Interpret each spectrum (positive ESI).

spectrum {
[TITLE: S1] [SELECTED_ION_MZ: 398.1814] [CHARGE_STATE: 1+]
70.0659   100.00 = C4H8N+
398.1820   56.88 = precursor
130.0867   13.18 = C6H12NO2+
274.1293   10.97 = C12H20NO6+ loss of C7H8O2
128.0710   6.63 = C6H10NO2+
107.0497   6.05 = C7H7O+
256.1185   4.65 = C12H18NO5+ loss of C7H10O3
71.0693   4.59
109.0291   3.89
380.1717   3.34
127.0394   3.04
110.0606   2.88
85.0291   2.17
275.1318   2.04
}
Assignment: The ion is best explained as C19H28NO8+. Observed at 191 s.

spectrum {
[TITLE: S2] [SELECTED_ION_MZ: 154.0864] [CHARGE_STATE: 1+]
136.0760   100.00 = C8H10NO+ loss of H2O
154.0865   52.59 = precursor
108.0813   22.68 = C7H10N+ loss of CH2O2
137.0600   21.03 = C8H9O2+ loss of NH3
109.0290   20.80 = C6H5O2+ loss of C2H7N
112.0763   17.88 = C6H10NO+ loss of C2H2O
126.0554   15.33 = C6H8NO2+ loss of C2H4
109.0653   15.22 = C7H9O+ loss of CH3NO
67.0551   15.08 = C5H7+ loss of C3H5NO2
81.0706   14.71 = C6H9+ loss of C2H3NO2
95.0498   14.26 = C6H7O+ loss of C2H5NO
137.0711   12.27
137.0796   11.66
91.0549   11.29 = C7H7+ loss of CH5NO2
110.0607   10.22 = C6H8NO+ loss of C2H4O
81.0342   9.10 = C5H5O+ loss of C3H7NO
80.0502   8.56 = C5H6N+ loss of C3H6O2
108.0452   8.39 = C6H6NO+ loss of C2H6O
97.0655   8.28 = C6H9O+ loss of C2H3NO
83.0498   8.20 = C5H7O+ loss of C3H5NO
95.0861   7.46 = C7H11+ loss of CHNO2
94.0658   7.12 = C6H8N+ loss of C2H4O2
}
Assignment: Composition C8H12NO2+; not identified further. (p = 0.99). Observed at 193 s.

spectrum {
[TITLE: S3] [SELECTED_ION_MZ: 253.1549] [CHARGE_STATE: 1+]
253.1550   100.00 = precursor
126.0553   40.48 = C6H8NO2+ loss of C7H13NO
128.1073   27.98 = C7H14NO+ loss of C6H7NO2
140.1072   20.34 = C8H14NO+ loss of C5H7NO2
140.0345   19.67 = C6H6NO3+ loss of C7H15N
167.0705   19.59 = C9H11O3+ loss of C4H10N2
81.0342   18.58 = C5H5O+ loss of C8H16N2O2
80.0502   17.50 = C5H6N+ loss of C8H15NO3
85.0291   16.38 = C4H5O2+ loss of C9H16N2O
98.9848   14.90
236.1273   14.87
236.0908   12.78
208.0974   9.79 = C11H14NO3+ loss of C2H7N
206.0815   8.47
207.1502   8.08 = C12H19N2O+ loss of CH2O2
126.0918   7.51 = C7H12NO+ loss of C6H9NO2
100.0762   7.49 = C5H10NO+ loss of C8H11NO2
73.0655   7.21 = C4H9O+ loss of C9H12N2O2
97.0290   7.14 = C5H5O2+ loss of C8H16N2O
188.0706   7.09
197.1173   6.40 = C11H17O3+ loss of C2H4N2
176.0709   6.35 = C10H10NO2+ loss of C3H11NO
}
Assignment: Formula only (level 4): C13H20N2O3, [M+H]+. Observed at 194 s.

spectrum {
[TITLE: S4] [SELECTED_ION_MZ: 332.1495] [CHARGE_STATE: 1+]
332.1501   100.00 = precursor
271.1206   29.96 = C16H17NO3+•
87.0448   20.01 = C4H7O2+
246.1131   15.55 = C14H16NO3+ loss of C4H6O2
121.0653   12.96 = C8H9O+
186.0917   12.83 = C12H12NO+ loss of C6H10O4
185.0841   12.78 = C12H11NO+•
270.1132   11.02 = C16H16NO3+ loss of C2H6O2
272.1252   8.27
107.0497   7.20 = C7H7O+
267.1348   4.70
184.0761   4.69 = C12H10NO+ loss of C6H12O4
98.9847   4.41
168.0807   4.04 = C12H10N+ loss of C6H12O5
213.1238   3.16
247.1167   2.88
108.0452   2.39 = C6H6NO+
221.1296   2.03
315.1549   2.01
86.0970   1.93 = C5H12N+
81.0341   1.69 = C5H5O+
70.0658   1.65 = C4H8N+
}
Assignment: Ion C18H22NO5+; neutral C18H21NO5, RDBE 9; structure open. Observed at 194 s.

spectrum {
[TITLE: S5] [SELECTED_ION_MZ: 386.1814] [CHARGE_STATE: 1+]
224.1284   100.00 = C12H18NO3+ loss of C6H10O5
178.1230   64.60 = C11H16NO+
160.1124   59.86 = C11H14N+
386.1819   39.62 = precursor
225.1319   17.20
85.0291   16.71 = C4H5O2+
206.1179   12.71 = C12H16NO2+ loss of C6H12O6
120.0812   11.33 = C8H10N+
179.1264   8.88
161.1160   6.90
105.0704   6.88 = C8H9+
97.0290   6.77 = C5H5O2+
69.0343   5.58 = C4H5O+
112.0761   4.90 = C6H10NO+
127.0395   4.12 = C6H7O3+
70.0659   3.65
118.0655   2.93
81.0342   2.92
140.0710   2.83
103.0546   2.73
107.0497   2.53
61.0293   2.26
}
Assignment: C18H28NO8+; most likely C18H27NO8 as [M+H]+. No structure assigned. Likely class: Carboxylic acids and derivatives. (p = 1.00). Observed at 195 s.
Structure candidates for C18H27NO8 [M+H]+, most likely first: 0.21 CC(CNC(Cc1ccccc1)C(=O)O)OC1OC(CO)C(O)C(O)C1O (in silico) | 0.79 none of these

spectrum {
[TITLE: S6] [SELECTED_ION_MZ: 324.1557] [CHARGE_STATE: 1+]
107.0497   100.00 = C7H7O+
85.0291   60.89 = C4H5O2+
72.0816   47.61 = C4H10N+
200.1034   45.56 = C8H14N3O3+ loss of C7H8O2
219.1345   35.30 = C9H19N2O4+ loss of C6H3NO
163.0604   35.13 = C6H11O5+ loss of C9H11N3
201.0876   33.81 = C8H13N2O4+ loss of C7H9NO
154.1229   31.37 = C9H16NO+ loss of C6H6N2O4
307.1654   30.93
218.1142   29.32 = C8H16N3O4+ loss of C7H6O
90.0556   27.44 = C3H8NO2+
127.0395   26.32 = C6H7O3+ loss of C9H15N3O2
145.0498   25.90 = C6H9O4+ loss of C9H13N3O
324.1543   24.65 = precursor
84.0450   23.19 = C4H6NO+
192.1024   19.57 = C11H14NO2+ loss of C4H8N2O3
83.0611   16.72 = C4H7N2+
148.1124   15.64 = C10H14N+ loss of C5H8N2O5
70.0659   12.66 = C4H8N+
69.0343   12.54 = C4H5O+
97.0290   11.46 = C5H5O2+
120.0811   11.16 = C8H10N+
}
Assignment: C15H22N3O5+; most likely C15H21N3O5 as [M+H]+. No structure assigned. (p = 0.83). Observed at 195 s.

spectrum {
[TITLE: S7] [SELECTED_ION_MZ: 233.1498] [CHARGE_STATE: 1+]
74.0608   100.00 = C3H8NO+ loss of C7H13NO3
132.1023   19.12 = C6H14NO2+ loss of C4H7NO2
86.0971   18.98 = C5H12N+ loss of C5H9NO4
233.1500   13.61 = precursor
187.1444   8.71 = C9H19N2O2+ loss of CH2O2
56.0504   8.54 = C3H6N+ loss of C7H15NO4
215.1397   4.71 = C10H19N2O3+ loss of H2O
75.0641   4.08
84.0451   3.26
58.0660   2.59
101.0718   2.02
}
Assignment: Composition C10H21N2O4+; not identified further. (p = 1.00). Observed at 197 s.

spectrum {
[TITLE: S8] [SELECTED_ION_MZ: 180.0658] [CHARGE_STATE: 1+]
180.0657   100.00 = precursor
134.0603   63.82 = C8H8NO+ loss of CH2O2
137.0601   43.80 = C8H9O2+ loss of HNCO
81.0342   39.55 = C5H5O+ loss of C4H5NO2
106.0656   35.77 = C7H8N+ loss of C2H2O3
85.0291   23.73 = C4H5O2+ loss of C5H5NO
152.0709   15.25 = C8H10NO2+ loss of CO
151.0756   11.16
135.0639   9.56
119.0497   8.92 = C8H7O+ loss of CH3NO2
162.0911   8.08
97.0291   7.35 = C5H5O2+ loss of C4H5NO
127.0395   7.18 = C6H7O3+ loss of C3H3N
91.0549   6.39 = C7H7+ loss of C2H3NO3
69.0344   5.79 = C4H5O+ loss of C5H5NO2
145.0499   5.35
109.0291   4.72 = C6H5O2+ loss of C3H5NO
136.0759   4.58 = C8H10NO+ loss of CO2
68.0503   4.16 = C4H6N+ loss of C5H4O3
162.0546   4.06
107.0688   4.04
79.0549   3.95 = C6H7+ loss of C3H3NO3
}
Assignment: Composition C9H10NO3+; not identified further. (p = 0.99). Observed at 197 s.

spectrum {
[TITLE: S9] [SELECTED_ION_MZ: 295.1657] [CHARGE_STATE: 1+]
189.1238   100.00 = C8H17N2O3+ loss of C7H6O
107.0497   81.20 = C7H7O+ loss of C8H16N2O3
172.0971   34.01 = C8H14NO3+ loss of C7H9NO
295.1657   32.20 = precursor
72.0815   30.42 = C4H10N+
130.0867   26.51 = C6H12NO2+ loss of C9H11NO2
184.0197   25.07
88.0765   17.61 = C4H10NO+
154.0865   15.43 = C8H12NO2+ loss of C7H11NO2
112.0764   12.40 = C6H10NO+ loss of C9H13NO3
137.0601   12.28 = C8H9O2+ loss of C7H14N2O2
85.0291   10.76 = C4H5O2+
190.1264   9.56
240.0823   9.11
278.1025   8.26
81.0705   7.79 = C6H9+
127.0392   7.76 = C6H7O3+ loss of C9H16N2O
97.0289   7.53 = C5H5O2+ loss of C10H18N2O2
171.1131   6.93 = C8H15N2O2+ loss of C7H8O2
87.0445   6.88 = C4H7O2+
100.0398   6.40 = C4H6NO2+ loss of C11H17NO2
108.0449   5.95 = C6H6NO+ loss of C9H17NO3
}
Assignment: C15H23N2O4+; most likely C15H22N2O4 as [M+H]+. No structure assigned. (p = 0.96). Observed at 198 s.
Structure candidates for C15H22N2O4 [M+H]+, most likely first: 0.12 CN(C)C1C2OCC(O2)C(NCc2ccccc2O)C1O (in silico) | 0.88 none of these

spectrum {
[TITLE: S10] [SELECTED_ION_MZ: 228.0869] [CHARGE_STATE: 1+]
127.0394   100.00 = C6H7O3+ loss of C4H7NO2
98.0607   85.84 = C5H8NO+ loss of C5H6O4
210.0762   75.34 = C10H12NO4+ loss of H2O
81.0343   68.99 = C5H5O+ loss of C5H9NO4
107.0497   64.89 = C7H7O+ loss of C3H7NO4
140.0708   50.78 = C7H10NO2+ loss of C3H4O3
83.0862   46.29 = C6H11+ loss of C4H3NO5
85.0292   45.21 = C4H5O2+ loss of C6H9NO3
228.0869   42.33 = precursor
144.0660   33.57 = C6H10NO3+ loss of C4H4O2
122.0605   32.20 = C7H8NO+ loss of C3H6O4
55.0551   29.93 = C4H7+ loss of C6H7NO5
109.0290   29.35 = C6H5O2+ loss of C4H9NO3
79.0550   29.25 = C6H7+ loss of C4H7NO5
101.0602   28.49 = C5H9O2+ loss of C5H5NO3
210.1104   28.15
182.0815   26.81 = C9H12NO3+ loss of CH2O2
99.0446   25.34 = C5H7O2+ loss of C5H7NO3
211.1091   24.30
147.0653   23.14 = C6H11O4+ loss of C4H3NO
84.0815   22.07 = C5H10N+ loss of C5H4O5
110.0608   21.46 = C6H8NO+ loss of C4H6O4
}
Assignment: Composition C10H14NO5+; not identified further. (p = 0.99). Observed at 199 s.

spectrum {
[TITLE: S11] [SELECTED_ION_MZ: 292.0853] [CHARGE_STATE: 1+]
130.0325   100.00 = C5H8NOS+ loss of C6H10O5
149.0236   34.23 = C8H5O3+ loss of C3H13NO3S
152.0708   33.25 = C8H10NO2+ loss of C3H8O4S
112.0220   32.86 = C5H6NS+ loss of C6H12O6
275.1029   25.05
85.0290   17.71 = C4H5O2+
80.0499   16.37 = C5H6N+
107.0499   15.93 = C7H7O+ loss of C4H11NO5S
275.1389   15.52
131.0705   12.10 = C6H11O3+ loss of C5H7NO3S
97.0289   11.11 = C5H5O2+ loss of C6H13NO4S
292.0839   10.47 = precursor
134.0602   9.80 = C8H8NO+ loss of C3H10O5S
84.0813   9.56 = C5H10N+
70.0658   9.27 = C4H8N+
71.0862   5.69 = C5H11+
247.1085   5.07
98.0605   5.01 = C5H8NO+ loss of C6H10O5S
137.0606   4.72 = C8H9O2+ loss of C3H9NO4S
150.0555   4.66 = C8H8NO2+ loss of C3H10O4S
131.0358   4.43
87.0445   4.43 = C4H7O2+
}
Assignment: C11H18NO6S+; most likely C11H17NO6S as [M+H]+. No structure assigned. (p = 0.95). Observed at 199 s.
Structure candidates for C11H17NO6S [M+H]+, most likely first: 0.14 Cc1nc(COC2OC(CO)C(O)C(O)C2O)cs1 (in silico) | 0.86 none of these

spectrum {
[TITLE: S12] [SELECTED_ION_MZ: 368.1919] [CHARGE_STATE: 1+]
206.1391   100.00 = C9H20NO4+ loss of C6H10O5
70.0659   37.52 = C4H8N+
76.0765   34.74 = C3H10NO+
112.0764   25.22 = C6H10NO+
107.0498   20.39 = C7H7O+
171.1016   19.91 = C9H15O3+ loss of C6H15NO6
129.0550   16.63 = C6H9O3+
205.0713   16.06 = C8H13O6+ loss of C7H17NO3
111.0810   15.26 = C7H11O+
84.0812   13.79 = C5H10N+
140.0715   13.01 = C7H10NO2+
85.0653   12.51 = C5H9O+
153.0917   11.71 = C9H13O2+
102.0555   7.77 = C4H8NO2+
207.1421   7.68
85.0289   7.54 = C4H5O2+
351.1560   7.54
351.1150   6.68
58.0659   6.65 = C3H8N+
111.0445   6.62 = C6H7O2+
188.1288   6.62 = C9H18NO3+ loss of C6H12O6
263.1129   6.57 = C11H19O7+ loss of C4H11NO2
}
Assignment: C15H30NO9+; most likely C15H29NO9 as [M+H]+. No structure assigned. (p = 0.96). Observed at 199 s.

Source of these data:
Species: Cyrtopodium glutiniferum
Acquired on: Q Exactive Plus
Preparation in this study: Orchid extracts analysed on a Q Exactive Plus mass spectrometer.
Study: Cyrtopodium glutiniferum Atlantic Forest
